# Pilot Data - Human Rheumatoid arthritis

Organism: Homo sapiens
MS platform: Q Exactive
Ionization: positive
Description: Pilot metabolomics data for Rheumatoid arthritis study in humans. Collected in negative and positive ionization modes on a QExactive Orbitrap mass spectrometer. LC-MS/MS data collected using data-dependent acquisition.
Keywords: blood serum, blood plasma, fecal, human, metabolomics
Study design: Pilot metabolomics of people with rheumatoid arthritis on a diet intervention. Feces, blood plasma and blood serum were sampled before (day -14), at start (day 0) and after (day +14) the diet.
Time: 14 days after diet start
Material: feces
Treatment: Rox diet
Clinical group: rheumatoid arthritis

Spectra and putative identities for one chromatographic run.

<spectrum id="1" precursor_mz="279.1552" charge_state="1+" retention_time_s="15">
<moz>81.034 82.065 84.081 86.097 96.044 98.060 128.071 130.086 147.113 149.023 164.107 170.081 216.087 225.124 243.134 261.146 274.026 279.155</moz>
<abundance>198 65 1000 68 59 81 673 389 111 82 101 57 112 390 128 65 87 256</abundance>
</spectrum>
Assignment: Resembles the [M+H]+ spectrum of fructosyl-lysine (NC(CCCCNCC(=O)C(O)C(O)C(O)CO)C(=O)O, m/z 309.1656); the precursor differs by -CH2O. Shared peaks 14, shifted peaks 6. Ion C11H23N2O6+, neutral C11H22N2O6. The link is tentative.
Peaks:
- 279.155 precursor
- 243.134 C11H19N2O4+ (loss of 2 H2O)
- 225.124 C11H17N2O3+ (loss of 3 H2O)
- 164.107 C10H14NO+ (loss of CH9NO5)
- 147.113 C6H15N2O2+ (loss of C5H8O4)
- 130.086 C6H12NO2+ (loss of C5H11NO4)
- 128.071 C6H10NO2+ (loss of C5H13NO4)
- 98.060 C5H8NO+ (loss of C6H15NO5)
- 96.044 C5H6NO+ (loss of C6H17NO5)
- 86.097 C5H12N+ (loss of C6H11NO6)
- 84.081 C5H10N+ (loss of C6H13NO6)
- 82.065 C5H8N+ (loss of C6H15NO6)
- 81.034 C5H5O+ (loss of C6H18N2O5)

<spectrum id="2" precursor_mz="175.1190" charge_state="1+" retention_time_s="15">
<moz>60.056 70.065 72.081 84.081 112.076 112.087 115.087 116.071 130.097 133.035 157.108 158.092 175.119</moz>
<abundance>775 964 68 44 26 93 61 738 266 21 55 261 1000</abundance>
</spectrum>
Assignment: Level 2: Arginine | C6H14N4O2 | [M+H]+ | N=C(N)NCCCC(N)C(=O)O. Compound class: Organic acids and derivatives / Carboxylic acids and derivatives.
Peaks:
- 175.119 precursor
- 158.092 C6H12N3O2+ (loss of NH3)
- 157.108 C6H13N4O+ (loss of H2O)
- 130.097 C5H12N3O+ (loss of CH3NO)
- 116.071 C5H10NO2+ (loss of CH5N3)
- 115.087 C5H11N2O+ (loss of CH4N2O)
- 112.087 C5H10N3+ (loss of CH5NO2)
- 72.081 C4H10N+ (loss of C2H5N3O2)
- 70.065 C4H8N+ (loss of C2H7N3O2)

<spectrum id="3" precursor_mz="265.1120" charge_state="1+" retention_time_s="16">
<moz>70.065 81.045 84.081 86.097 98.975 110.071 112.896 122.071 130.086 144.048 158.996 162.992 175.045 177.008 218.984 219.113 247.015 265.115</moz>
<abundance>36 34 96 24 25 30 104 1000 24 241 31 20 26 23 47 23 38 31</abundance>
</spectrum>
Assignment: The ion is C12H17N4OS+. Likely class: Diazines. Estimated probability 1.00.
Peaks:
- 144.048 C6H10NOS+ (loss of C6H7N3)
- 122.071 C6H8N3+ (loss of C6H9NOS)
- 84.081 C5H10N+ (loss of C7H7N3OS)

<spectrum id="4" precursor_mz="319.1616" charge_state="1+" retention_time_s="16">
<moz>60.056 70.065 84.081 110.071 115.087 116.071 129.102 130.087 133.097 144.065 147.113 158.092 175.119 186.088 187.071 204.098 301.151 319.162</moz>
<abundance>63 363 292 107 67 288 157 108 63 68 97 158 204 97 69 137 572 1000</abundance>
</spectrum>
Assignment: Likely formula C12H22N4O6 ([M+H]+, ion C12H23N4O6+). Estimated probability 0.74.
Peaks:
- 319.162 precursor
- 301.151 C12H21N4O5+ (loss of H2O)
- 204.098 C7H14N3O4+ (loss of C5H9NO2)
- 187.071 C7H11N2O4+ (loss of C5H12N2O2)
- 186.088 C7H12N3O3+ (loss of C5H11NO3)
- 175.119 C6H15N4O2+ (loss of C6H8O4)
- 158.092 C6H12N3O2+ (loss of C6H11NO4)
- 147.113 C6H15N2O2+ (loss of C6H8N2O4)
- 144.065 C6H10NO3+ (loss of C6H13N3O3)
- 133.097 C5H13N2O2+ (loss of C7H10N2O4)
- 130.087 C6H12NO2+ (loss of C6H11N3O4)
- 129.102 C6H13N2O+ (loss of C6H10N2O5)
- 116.071 C5H10NO2+
- 115.087 C5H11N2O+
- 110.071 C5H8N3+
- 84.081 C5H10N+
- 70.065 C4H8N+

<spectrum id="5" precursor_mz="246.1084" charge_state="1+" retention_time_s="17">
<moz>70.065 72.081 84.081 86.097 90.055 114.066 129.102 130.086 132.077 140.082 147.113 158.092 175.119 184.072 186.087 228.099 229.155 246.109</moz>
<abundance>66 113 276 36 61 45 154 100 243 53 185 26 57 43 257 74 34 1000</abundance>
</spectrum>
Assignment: The ion is C9H16N3O5+. Estimated probability 0.97.
Peaks:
- 246.109 precursor
- 228.099 C9H14N3O4+ (loss of H2O)
- 186.087 C7H12N3O3+ (loss of C2H4O2)
- 184.072 C7H10N3O3+ (loss of C2H6O2)
- 158.092 C6H12N3O2+ (loss of C3H4O3)
- 147.113 C6H15N2O2+ (loss of C3HNO3)
- 140.082 C6H10N3O+ (loss of C3H6O4)
- 132.077 C4H10N3O2+ (loss of C5H6O3)
- 130.086 C6H12NO2+ (loss of C3H4N2O3)
- 129.102 C6H13N2O+ (loss of C3H3NO4)
- 114.066 C4H8N3O+ (loss of C5H8O4)
- 90.055 C3H8NO2+ (loss of C6H8N2O3)
- 86.097 C5H12N+ (loss of C4H4N2O5)
- 84.081 C5H10N+ (loss of C4H6N2O5)
- 72.081 C4H10N+ (loss of C5H6N2O5)
- 70.065 C4H8N+ (loss of C5H8N2O5)

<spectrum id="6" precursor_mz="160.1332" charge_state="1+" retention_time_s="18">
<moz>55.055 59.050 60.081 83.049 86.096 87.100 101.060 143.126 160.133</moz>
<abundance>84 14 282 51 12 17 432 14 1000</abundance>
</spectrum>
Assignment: The ion is C8H18NO2+. Estimated probability 1.00.
Peaks:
- 160.133 precursor
- 101.060 C5H9O2+ (loss of C3H9N)
- 83.049 C5H7O+ (loss of C3H11NO)
- 60.081 C3H10N+ (loss of C5H8O2)
- 55.055 C4H7+ (loss of C4H11NO2)

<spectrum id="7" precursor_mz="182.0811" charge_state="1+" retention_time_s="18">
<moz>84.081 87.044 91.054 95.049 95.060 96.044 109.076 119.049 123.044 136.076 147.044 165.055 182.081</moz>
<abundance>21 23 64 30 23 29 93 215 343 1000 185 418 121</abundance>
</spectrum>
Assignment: Neutral formula C9H11NO3 ([M+H]+); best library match Tyrosine, SMILES O=C(O)C(N)Cc1ccc(O)cc1. Belongs to Organic acids and derivatives > Carboxylic acids and derivatives.
Peaks:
- 182.081 precursor
- 165.055 C9H9O3+ (loss of NH3)
- 147.044 C9H7O2+ (loss of H2O + NH3)
- 136.076 C8H10NO+ (loss of CH2O2)
- 123.044 C7H7O2+ (loss of C2H5NO)
- 119.049 C8H7O+ (loss of CH5NO2)
- 95.049 C6H7O+ (loss of C3H5NO2)
- 91.054 C7H7+ (loss of C2H5NO3)

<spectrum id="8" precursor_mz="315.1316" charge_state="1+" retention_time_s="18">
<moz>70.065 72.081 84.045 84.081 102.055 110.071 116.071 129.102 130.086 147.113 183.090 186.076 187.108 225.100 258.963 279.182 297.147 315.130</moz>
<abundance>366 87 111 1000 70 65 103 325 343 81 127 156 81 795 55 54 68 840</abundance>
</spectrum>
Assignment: Likely formula C12H24N2O5 ([M+K]+, ion C12H24KN2O5+). Likely class: Organooxygen compounds. Another ion of the same compound would help confirm this. Estimated probability 0.91.
Peaks:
- 315.130 precursor
- 225.100 C9H18KN2O2+ (loss of C3H6O3)
- 187.108 C8H15N2O3+ (loss of C4H9KO2)
- 186.076 C8H12NO4+ (loss of C4H12KNO)
- 183.090 C7H16KN2O+ (loss of C5H8O4)
- 147.113 C6H15N2O2+ (loss of C6H9KO3)
- 130.086 C6H12NO2+ (loss of C6H12KNO3)
- 129.102 C6H13N2O+ (loss of C6H11KO4)
- 116.071 C5H10NO2+ (loss of C7H14KNO3)
- 102.055 C4H8NO2+
- 84.081 C5H10N+
- 84.045 C4H6NO+
- 72.081 C4H10N+
- 70.065 C4H8N+

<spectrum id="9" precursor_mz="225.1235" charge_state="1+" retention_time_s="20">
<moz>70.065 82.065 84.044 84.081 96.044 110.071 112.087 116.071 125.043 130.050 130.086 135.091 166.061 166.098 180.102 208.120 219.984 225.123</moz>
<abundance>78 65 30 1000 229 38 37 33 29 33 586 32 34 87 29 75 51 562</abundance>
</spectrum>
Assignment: The ion is C11H17N2O3+. Likely class: Carboxylic acids and derivatives. Estimated probability 1.00.
Peaks:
- 225.123 precursor
- 130.086 C6H12NO2+ (loss of C5H5NO)
- 96.044 C5H6NO+ (loss of C6H11NO2)
- 84.081 C5H10N+ (loss of C6H7NO3)
- 82.065 C5H8N+ (loss of C6H9NO3)
- 70.065 C4H8N+ (loss of C7H9NO3)
Structure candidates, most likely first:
- 2-amino-6-(3-hydroxypyridin-1-ium-1-yl)hexanoic acid, NC(CCCC[n+]1cccc(O)c1)C(=O)O as [M]+, p=0.30
- NC(CCCCn1ccc(=O)cc1)C(=O)O as [M+H]+ (in silico), p=0.04
- not listed, p=0.66

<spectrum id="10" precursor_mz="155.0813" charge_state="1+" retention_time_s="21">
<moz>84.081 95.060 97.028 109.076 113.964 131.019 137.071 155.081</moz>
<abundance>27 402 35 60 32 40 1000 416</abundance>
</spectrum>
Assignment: Likely formula C7H10N2O2 ([M+H]+, ion C7H11N2O2+). Estimated probability 0.98.
Peaks:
- 155.081 precursor
- 137.071 C7H9N2O+ (loss of H2O)
- 109.076 C6H9N2+ (loss of CH2O2)
- 95.060 C5H7N2+ (loss of C2H4O2)
Structure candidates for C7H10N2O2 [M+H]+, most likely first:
- 3-(1-methylimidazol-4-yl)propanoic acid, Cn1cnc(CCC(=O)O)c1, p=0.10
- not listed, p=0.90

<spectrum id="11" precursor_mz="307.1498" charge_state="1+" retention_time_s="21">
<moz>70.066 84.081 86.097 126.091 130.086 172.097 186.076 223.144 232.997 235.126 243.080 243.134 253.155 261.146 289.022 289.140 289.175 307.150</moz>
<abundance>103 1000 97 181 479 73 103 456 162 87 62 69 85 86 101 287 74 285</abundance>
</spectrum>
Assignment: Likely formula C12H22N2O7 ([M+H]+, ion C12H23N2O7+). Estimated probability 0.88.
Peaks:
- 307.150 precursor
- 289.140 C12H21N2O6+ (loss of H2O)
- 243.134 C11H19N2O4+ (loss of CH2O2 + H2O)
- 186.076 C8H12NO4+ (loss of C4H11NO3)
- 172.097 C8H14NO3+ (loss of C4H9NO4)
- 130.086 C6H12NO2+ (loss of C6H11NO5)
- 126.091 C7H12NO+ (loss of C5H11NO6)
- 86.097 C5H12N+
- 84.081 C5H10N+
- 70.066 C4H8N+

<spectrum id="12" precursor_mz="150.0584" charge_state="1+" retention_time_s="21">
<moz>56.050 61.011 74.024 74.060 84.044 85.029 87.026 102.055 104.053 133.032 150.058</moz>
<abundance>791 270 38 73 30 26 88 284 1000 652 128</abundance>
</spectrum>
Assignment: Methionine, C5H11NO2S, [M+H]+, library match (level 2). SMILES CSCCC(N)C(=O)O. (Carboxylic acids and derivatives).
Peaks:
- 150.058 precursor
- 133.032 C5H9O2S+ (loss of NH3)
- 104.053 C4H10NS+ (loss of CH2O2)
- 102.055 C4H8NO2+ (loss of CH4S)
- 87.026 C4H7S+ (loss of CH5NO2)
- 85.029 C4H5O2+ (loss of CH7NS)
- 84.044 C4H6NO+ (loss of CH6OS)
- 74.060 C3H8NO+ (loss of C2H4OS)
- 74.024 C2H4NO2+ (loss of C3H8S)
- 61.011 C2H5S+ (loss of C3H7NO2)
- 56.050 C3H6N+ (loss of C2H6O2S)

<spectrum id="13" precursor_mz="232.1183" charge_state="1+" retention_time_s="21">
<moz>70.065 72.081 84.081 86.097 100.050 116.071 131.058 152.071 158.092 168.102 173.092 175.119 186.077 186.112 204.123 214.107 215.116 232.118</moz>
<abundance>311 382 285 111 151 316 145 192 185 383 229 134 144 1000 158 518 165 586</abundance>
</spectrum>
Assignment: The ion is C10H18NO5+. Estimated probability 1.00.
Peaks:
- 232.118 precursor
- 214.107 C10H16NO4+ (loss of H2O)
- 204.123 C9H18NO4+ (loss of CO)
- 186.112 C9H16NO3+ (loss of CH2O2)
- 186.077 C8H12NO4+ (loss of C2H6O)
- 168.102 C9H14NO2+ (loss of CH2O2 + H2O)
- 152.071 C8H10NO2+ (loss of C2H8O3)
- 116.071 C5H10NO2+ (loss of C5H8O3)
- 86.097 C5H12N+ (loss of C5H6O5)
- 84.081 C5H10N+ (loss of C5H8O5)
- 72.081 C4H10N+ (loss of C6H8O5)
- 70.065 C4H8N+ (loss of C6H10O5)
Structure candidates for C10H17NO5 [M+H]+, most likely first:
- CC(C)C(C(=O)O)N1CC(O)CC1C(=O)O, p=0.14
- not listed, p=0.86

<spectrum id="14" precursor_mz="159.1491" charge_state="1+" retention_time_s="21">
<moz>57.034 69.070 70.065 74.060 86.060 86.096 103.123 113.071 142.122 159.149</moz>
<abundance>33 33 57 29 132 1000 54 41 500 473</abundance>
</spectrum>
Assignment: [M+H]+ of C3:0 Cadaverine (C8H18N2O); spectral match. CCC(=O)NCCCCCN.
Peaks:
- 159.149 precursor
- 142.122 C8H16NO+ (loss of NH3)
- 103.123 C5H15N2+ (loss of C3H4O)
- 86.096 C5H12N+ (loss of C3H7NO)
- 86.060 C4H8NO+ (loss of C4H11N)
- 74.060 C3H8NO+ (loss of C5H11N)
- 69.070 C5H9+ (loss of C3H10N2O)
- 57.034 C3H5O+ (loss of C5H14N2)

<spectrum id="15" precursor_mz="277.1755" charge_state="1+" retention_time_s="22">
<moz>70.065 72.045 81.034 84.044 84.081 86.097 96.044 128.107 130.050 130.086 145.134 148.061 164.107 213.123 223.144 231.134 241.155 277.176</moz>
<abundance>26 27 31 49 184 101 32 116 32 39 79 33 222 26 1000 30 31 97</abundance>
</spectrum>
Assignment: Likely formula C12H24N2O5 ([M+H]+, ion C12H25N2O5+). Likely class: Organooxygen compounds. Estimated probability 0.97.
Peaks:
- 277.176 precursor
- 223.144 C12H19N2O2+ (loss of 3 H2O)
- 164.107 C10H14NO+ (loss of C2H11NO4)
- 145.134 C7H17N2O+ (loss of C5H8O4)
- 128.107 C7H14NO+ (loss of C5H11NO4)
- 86.097 C5H12N+ (loss of C7H13NO5)
- 84.081 C5H10N+ (loss of C7H15NO5)
- 84.044 C4H6NO+ (loss of C8H19NO4)
Structure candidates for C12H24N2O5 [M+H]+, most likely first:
- CC(=O)NCCCCCNCC(=O)C(O)C(O)CO (in silico), p=0.15
- CC(=O)NCCCCCNCC1(O)OCC(O)C1O (in silico), p=0.05
- not listed, p=0.80

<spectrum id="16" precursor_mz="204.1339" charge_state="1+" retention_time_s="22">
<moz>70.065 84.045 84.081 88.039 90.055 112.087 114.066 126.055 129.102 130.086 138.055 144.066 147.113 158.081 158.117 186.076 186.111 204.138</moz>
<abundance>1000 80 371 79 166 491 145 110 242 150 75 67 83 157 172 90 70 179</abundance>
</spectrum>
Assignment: The ion is C8H18N3O3+. Estimated probability 0.99.
Peaks:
- 158.081 C7H12NO3+ (loss of CH6N2)
- 147.113 C6H15N2O2+ (loss of C2H3NO)
- 144.066 C6H10NO3+ (loss of C2H8N2)
- 130.086 C6H12NO2+ (loss of C2H6N2O)
- 129.102 C6H13N2O+ (loss of C2H5NO2)
- 126.055 C6H8NO2+ (loss of C2H10N2O)
- 114.066 C4H8N3O+ (loss of C4H10O2)
- 112.087 C5H10N3+ (loss of C3H8O3)
- 90.055 C3H8NO2+ (loss of C5H10N2O)
- 88.039 C3H6NO2+ (loss of C5H12N2O)
- 84.081 C5H10N+ (loss of C3H8N2O3)
- 84.045 C4H6NO+ (loss of C4H12N2O2)
- 70.065 C4H8N+ (loss of C4H10N2O3)

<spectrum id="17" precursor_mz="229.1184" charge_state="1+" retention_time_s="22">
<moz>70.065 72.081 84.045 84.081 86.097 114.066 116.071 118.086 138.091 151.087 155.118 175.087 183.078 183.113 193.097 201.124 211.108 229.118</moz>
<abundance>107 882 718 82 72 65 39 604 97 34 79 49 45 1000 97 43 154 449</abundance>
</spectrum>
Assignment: The ion is C10H17N2O4+. Likely class: Carboxylic acids and derivatives. Estimated probability 1.00.
Peaks:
- 229.118 precursor
- 211.108 C10H15N2O3+ (loss of H2O)
- 201.124 C9H17N2O3+ (loss of CO)
- 193.097 C10H13N2O2+ (loss of 2 H2O)
- 183.113 C9H15N2O2+ (loss of CH2O2)
- 175.087 C10H11N2O+ (loss of 3 H2O)
- 155.118 C8H15N2O+ (loss of C2H2O3)
- 138.091 C8H12NO+ (loss of C2H5NO3)
- 118.086 C5H12NO2+ (loss of C5H5NO2)
- 86.097 C5H12N+ (loss of C5H5NO4)
- 84.081 C5H10N+ (loss of C5H7NO4)
- 84.045 C4H6NO+ (loss of C6H11NO3)
- 72.081 C4H10N+ (loss of C6H7NO4)
- 70.065 C4H8N+ (loss of C6H9NO4)
Structure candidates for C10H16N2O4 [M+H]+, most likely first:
- Pyroglutamylvaline, CC(C)C(NC(=O)C1CCC(=O)N1)C(=O)O, p=0.29
- 3-(3,6-dioxo-5-propan-2-ylpiperazin-2-yl)propanoic acid, CC(C)C1NC(=O)C(CCC(=O)O)NC1=O, p=0.07
- not listed, p=0.64

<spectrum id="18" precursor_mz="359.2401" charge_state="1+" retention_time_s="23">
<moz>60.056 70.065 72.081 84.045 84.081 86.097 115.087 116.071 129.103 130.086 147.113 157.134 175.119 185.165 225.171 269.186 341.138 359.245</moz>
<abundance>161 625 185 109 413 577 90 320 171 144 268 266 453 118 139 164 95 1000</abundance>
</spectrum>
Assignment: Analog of leucylisoleucylarginine (CCC(C)C(NC(=O)C(N)CC(C)C)C(=O)NC(CCCN=C(N)N)C(=O)O); mass difference -42.0470, -C3H6. (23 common, 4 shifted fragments) Ion C15H31N6O4+, neutral C15H30N6O4. The formula is firmer than the structure.
Peaks:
- 175.119 C6H15N4O2+ (loss of C9H16N2O2)
- 157.134 C8H17N2O+
- 147.113 C6H15N2O2+
- 130.086 C6H12NO2+
- 129.103 C6H13N2O+
- 116.071 C5H10NO2+
- 115.087 C5H11N2O+
- 86.097 C5H12N+
- 84.081 C5H10N+
- 84.045 C4H6NO+
- 72.081 C4H10N+
- 70.065 C4H8N+

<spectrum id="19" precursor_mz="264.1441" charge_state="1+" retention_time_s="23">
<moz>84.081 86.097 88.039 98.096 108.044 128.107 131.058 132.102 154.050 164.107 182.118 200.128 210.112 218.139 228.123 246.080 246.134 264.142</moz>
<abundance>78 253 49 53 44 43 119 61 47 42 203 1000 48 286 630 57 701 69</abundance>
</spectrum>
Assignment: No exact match. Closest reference: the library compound, CC(C)CC(NC(C=O)C(O)C(O)C(O)CO)C(=O)O ([M+H]+ 294.1547), shifted by -30.0106 (-CH2O). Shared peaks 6, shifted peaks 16. Likely C11H21NO6, observed as [M+H]+. The formula is firmer than the structure.
Peaks:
- 264.142 precursor
- 246.134 C11H20NO5+ (loss of H2O)
- 228.123 C11H18NO4+ (loss of 2 H2O)
- 218.139 C10H20NO4+ (loss of CH2O2)
- 210.112 C11H16NO3+ (loss of 3 H2O)
- 200.128 C10H18NO3+ (loss of CH2O2 + H2O)
- 182.118 C10H16NO2+ (loss of CH6O4)
- 164.107 C10H14NO+ (loss of CH8O5)
- 132.102 C6H14NO2+ (loss of C5H8O4)
- 128.107 C7H14NO+ (loss of C4H8O5)
- 98.096 C6H12N+ (loss of C5H10O6)
- 88.039 C3H6NO2+ (loss of C8H16O4)
- 86.097 C5H12N+ (loss of C6H10O6)

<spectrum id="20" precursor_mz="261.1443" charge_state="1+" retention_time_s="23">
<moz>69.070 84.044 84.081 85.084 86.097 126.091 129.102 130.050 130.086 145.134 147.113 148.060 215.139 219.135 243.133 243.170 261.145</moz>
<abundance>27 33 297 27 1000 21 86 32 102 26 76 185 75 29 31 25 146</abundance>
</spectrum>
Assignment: Level 3: C11H20N2O5 | [M+H]+ | Leu-Glu or isomer | CC(C)CC(N)C(=O)NC(CCC(=O)O)C(=O)O.
Peaks:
- 261.145 precursor
- 243.133 C11H19N2O4+ (loss of H2O)
- 215.139 C10H19N2O3+ (loss of CH2O2)
- 148.060 C5H10NO4+ (loss of C6H11NO)
- 147.113 C6H15N2O2+ (loss of C5H6O3)
- 130.086 C6H12NO2+ (loss of C5H9NO3)
- 130.050 C5H8NO3+ (loss of C6H13NO2)
- 129.102 C6H13N2O+ (loss of C5H8O4)
- 86.097 C5H12N+ (loss of C6H9NO5)
- 84.081 C5H10N+ (loss of C6H11NO5)
- 84.044 C4H6NO+ (loss of C7H15NO4)
- 69.070 C5H9+ (loss of C6H12N2O5)

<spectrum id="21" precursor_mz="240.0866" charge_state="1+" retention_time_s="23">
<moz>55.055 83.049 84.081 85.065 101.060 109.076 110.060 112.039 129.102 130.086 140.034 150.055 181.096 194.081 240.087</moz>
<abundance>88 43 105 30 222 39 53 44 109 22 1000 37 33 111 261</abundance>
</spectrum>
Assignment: Likely formula C11H13NO5 ([M+H]+, ion C11H14NO5+). Likely class: Pyridines and derivatives. Estimated probability 0.91.
Peaks:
- 240.087 precursor
- 194.081 C10H12NO3+ (loss of CH2O2)
- 140.034 C6H6NO3+ (loss of C5H8O2)
- 112.039 C5H6NO2+ (loss of C6H8O3)
- 110.060 C6H8NO+ (loss of C5H6O4)
- 101.060 C5H9O2+ (loss of C6H5NO3)
- 84.081 C5H10N+ (loss of C6H4O5)
- 83.049 C5H7O+ (loss of C6H7NO4)
- 55.055 C4H7+ (loss of C7H7NO5)

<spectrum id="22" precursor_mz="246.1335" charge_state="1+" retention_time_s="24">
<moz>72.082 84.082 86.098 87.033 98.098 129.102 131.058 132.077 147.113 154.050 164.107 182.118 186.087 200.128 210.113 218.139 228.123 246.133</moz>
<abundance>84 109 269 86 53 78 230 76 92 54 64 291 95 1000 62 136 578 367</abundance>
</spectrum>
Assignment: The ion is C11H20NO5+. Estimated probability 1.00.
Peaks:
- 246.133 precursor
- 228.123 C11H18NO4+ (loss of H2O)
- 218.139 C10H20NO4+ (loss of CO)
- 210.113 C11H16NO3+ (loss of 2 H2O)
- 200.128 C10H18NO3+ (loss of CH2O2)
- 182.118 C10H16NO2+ (loss of CH2O2 + H2O)
- 164.107 C10H14NO+ (loss of CH6O4)

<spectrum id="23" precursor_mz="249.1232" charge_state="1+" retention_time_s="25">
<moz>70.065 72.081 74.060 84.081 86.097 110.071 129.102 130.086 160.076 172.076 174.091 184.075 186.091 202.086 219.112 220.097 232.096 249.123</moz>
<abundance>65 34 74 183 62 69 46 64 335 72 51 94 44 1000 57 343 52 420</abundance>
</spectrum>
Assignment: The ion is C13H17N2O3+. Estimated probability 1.00.
Peaks:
- 249.123 precursor
- 232.096 C13H14NO3+ (loss of NH3)
- 220.097 C12H14NO3+ (loss of CH3N)
- 219.112 C12H15N2O2+ (loss of CH2O)
- 202.086 C12H12NO2+ (loss of CH5NO)
- 186.091 C12H12NO+ (loss of CH5NO2)
- 184.075 C12H10NO+ (loss of CH7NO2)
- 174.091 C11H12NO+ (loss of C2H5NO2)
- 172.076 C11H10NO+ (loss of C2H7NO2)
- 160.076 C10H10NO+ (loss of C3H7NO2)
- 130.086 C6H12NO2+ (loss of C7H5NO)
- 129.102 C6H13N2O+ (loss of C7H4O2)
- 86.097 C5H12N+ (loss of C8H5NO3)
- 84.081 C5H10N+ (loss of C8H7NO3)
- 74.060 C3H8NO+ (loss of C10H9NO2)
- 70.065 C4H8N+ (loss of C9H9NO3)

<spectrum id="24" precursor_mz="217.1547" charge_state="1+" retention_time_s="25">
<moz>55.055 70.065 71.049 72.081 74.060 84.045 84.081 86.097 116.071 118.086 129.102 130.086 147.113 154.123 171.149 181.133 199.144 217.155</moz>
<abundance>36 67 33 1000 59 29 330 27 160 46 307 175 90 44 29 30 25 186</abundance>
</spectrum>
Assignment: Likely formula C10H20N2O3 ([M+H]+, ion C10H21N2O3+). Estimated probability 0.97.
Peaks:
- 217.155 precursor
- 154.123 C9H16NO+ (loss of CH5NO2)
- 147.113 C6H15N2O2+ (loss of C4H6O)
- 130.086 C6H12NO2+ (loss of C4H9NO)
- 129.102 C6H13N2O+ (loss of C4H8O2)
- 118.086 C5H12NO2+ (loss of C5H9NO)
- 116.071 C5H10NO2+ (loss of C5H11NO)
- 84.081 C5H10N+ (loss of C5H11NO3)
- 74.060 C3H8NO+ (loss of C7H13NO2)
- 72.081 C4H10N+ (loss of C6H11NO3)
- 70.065 C4H8N+ (loss of C6H13NO3)

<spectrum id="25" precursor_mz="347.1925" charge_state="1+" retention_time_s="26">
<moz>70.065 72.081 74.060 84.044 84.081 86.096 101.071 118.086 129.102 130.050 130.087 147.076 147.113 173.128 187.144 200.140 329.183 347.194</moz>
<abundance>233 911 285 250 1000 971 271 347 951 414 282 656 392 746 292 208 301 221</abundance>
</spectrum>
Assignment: Likely formula C14H26N4O6 ([M+H]+, ion C14H27N4O6+). Likely class: Polypeptides. Estimated probability 0.96.
Peaks:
- 347.194 precursor
- 329.183 C14H25N4O5+ (loss of H2O)
- 200.140 C9H18N3O2+ (loss of C5H9NO4)
- 187.144 C9H19N2O2+ (loss of C5H8N2O4)
- 173.128 C8H17N2O2+ (loss of C6H10N2O4)
- 147.113 C6H15N2O2+
- 147.076 C5H11N2O3+
- 130.087 C6H12NO2+
- 130.050 C5H8NO3+
- 129.102 C6H13N2O+
- 118.086 C5H12NO2+
- 101.071 C4H9N2O+
- 86.096 C5H12N+
- 84.081 C5H10N+
- 84.044 C4H6NO+
- 74.060 C3H8NO+
- 72.081 C4H10N+
- 70.065 C4H8N+

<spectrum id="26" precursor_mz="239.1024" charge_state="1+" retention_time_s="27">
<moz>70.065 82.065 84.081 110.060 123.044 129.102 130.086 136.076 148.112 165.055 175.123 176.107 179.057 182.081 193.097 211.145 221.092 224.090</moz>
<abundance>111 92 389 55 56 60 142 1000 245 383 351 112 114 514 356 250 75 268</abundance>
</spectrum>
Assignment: [M+H]+ of C11H14N2O4: Gly-Tyr, NCC(=O)NC(Cc1ccc(O)cc1)C(=O)O, or an isomer much like it. Likely class: Carboxylic acids and derivatives. Estimated probability 0.95.
Peaks:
- 221.092 C11H13N2O3+ (loss of H2O)
- 193.097 C10H13N2O2+ (loss of CH2O2)
- 182.081 C9H12NO3+ (loss of C2H3NO)
- 165.055 C9H9O3+ (loss of C2H6N2O)
- 148.112 C10H14N+ (loss of CHNO4)
- 136.076 C8H10NO+ (loss of C3H5NO3)
- 130.086 C6H12NO2+ (loss of C5H3NO2)
- 123.044 C7H7O2+ (loss of C4H8N2O2)
- 110.060 C6H8NO+ (loss of C5H7NO3)
- 84.081 C5H10N+ (loss of C6H5NO4)
- 82.065 C5H8N+ (loss of C6H7NO4)
- 70.065 C4H8N+ (loss of C7H7NO4)
Structure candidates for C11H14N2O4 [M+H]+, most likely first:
- Gly-Tyr, NCC(=O)NC(Cc1ccc(O)cc1)C(=O)O, p=0.95
- not listed, p=0.05

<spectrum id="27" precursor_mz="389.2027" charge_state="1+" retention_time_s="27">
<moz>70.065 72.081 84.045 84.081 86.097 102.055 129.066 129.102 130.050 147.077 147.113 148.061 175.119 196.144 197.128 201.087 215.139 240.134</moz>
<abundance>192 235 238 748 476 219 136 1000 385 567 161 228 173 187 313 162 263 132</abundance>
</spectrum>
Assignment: Ion formula probably C16H29N4O7+. Another ion of the same compound would help confirm this. Estimated probability 0.84.
Peaks:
- 240.134 C11H18N3O3+ (loss of C5H11NO4)
- 215.139 C10H19N2O3+ (loss of C6H10N2O4)
- 201.087 C8H13N2O4+ (loss of C8H16N2O3)
- 197.128 C10H17N2O2+ (loss of C6H12N2O5)
- 196.144 C10H18N3O+ (loss of C6H11NO6)
- 175.119 C6H15N4O2+
- 148.061 C5H10NO4+
- 147.113 C6H15N2O2+
- 147.077 C5H11N2O3+
- 130.050 C5H8NO3+
- 129.102 C6H13N2O+
- 129.066 C5H9N2O2+
- 102.055 C4H8NO2+
- 86.097 C5H12N+
- 84.081 C5H10N+
- 84.045 C4H6NO+
- 72.081 C4H10N+
- 70.065 C4H8N+

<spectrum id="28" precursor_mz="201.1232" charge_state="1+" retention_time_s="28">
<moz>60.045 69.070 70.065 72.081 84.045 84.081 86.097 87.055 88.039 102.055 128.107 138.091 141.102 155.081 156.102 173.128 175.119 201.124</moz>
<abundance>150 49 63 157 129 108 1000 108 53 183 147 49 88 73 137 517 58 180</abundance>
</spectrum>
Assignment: The ion is C9H17N2O3+. Estimated probability 1.00.
Peaks:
- 201.124 precursor
- 173.128 C8H17N2O2+ (loss of CO)
- 156.102 C8H14NO2+ (loss of CH3NO)
- 155.081 C7H11N2O2+ (loss of C2H6O)
- 141.102 C7H13N2O+ (loss of C2H4O2)
- 138.091 C8H12NO+ (loss of CH5NO2)
- 128.107 C7H14NO+ (loss of C2H3NO2)
- 102.055 C4H8NO2+ (loss of C5H9NO)
- 88.039 C3H6NO2+ (loss of C6H11NO)
- 87.055 C3H7N2O+ (loss of C6H10O2)
- 86.097 C5H12N+ (loss of C4H5NO3)
- 84.081 C5H10N+ (loss of C4H7NO3)
- 84.045 C4H6NO+ (loss of C5H11NO2)
- 72.081 C4H10N+ (loss of C5H7NO3)
- 70.065 C4H8N+ (loss of C5H9NO3)
- 69.070 C5H9+ (loss of C4H8N2O3)
- 60.045 C2H6NO+ (loss of C7H11NO2)

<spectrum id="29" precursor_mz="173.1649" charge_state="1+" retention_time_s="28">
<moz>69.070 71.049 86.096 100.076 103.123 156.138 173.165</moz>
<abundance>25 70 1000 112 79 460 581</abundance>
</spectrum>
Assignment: Likely formula C9H20N2O ([M+H]+, ion C9H21N2O+). Estimated probability 0.99.
Peaks:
- 173.165 precursor
- 156.138 C9H18NO+ (loss of NH3)
- 103.123 C5H15N2+ (loss of C4H6O)
- 100.076 C5H10NO+ (loss of C4H11N)
- 86.096 C5H12N+ (loss of C4H9NO)
- 71.049 C4H7O+ (loss of C5H14N2)
Structure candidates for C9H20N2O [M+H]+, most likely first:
- N-(5-aminopentyl)butanamide, CCCC(=O)NCCCCCN (in silico), p=0.11
- N-(5-aminopentyl)-2-methylpropanamide, CC(C)C(=O)NCCCCCN, p=0.05
- not listed, p=0.84
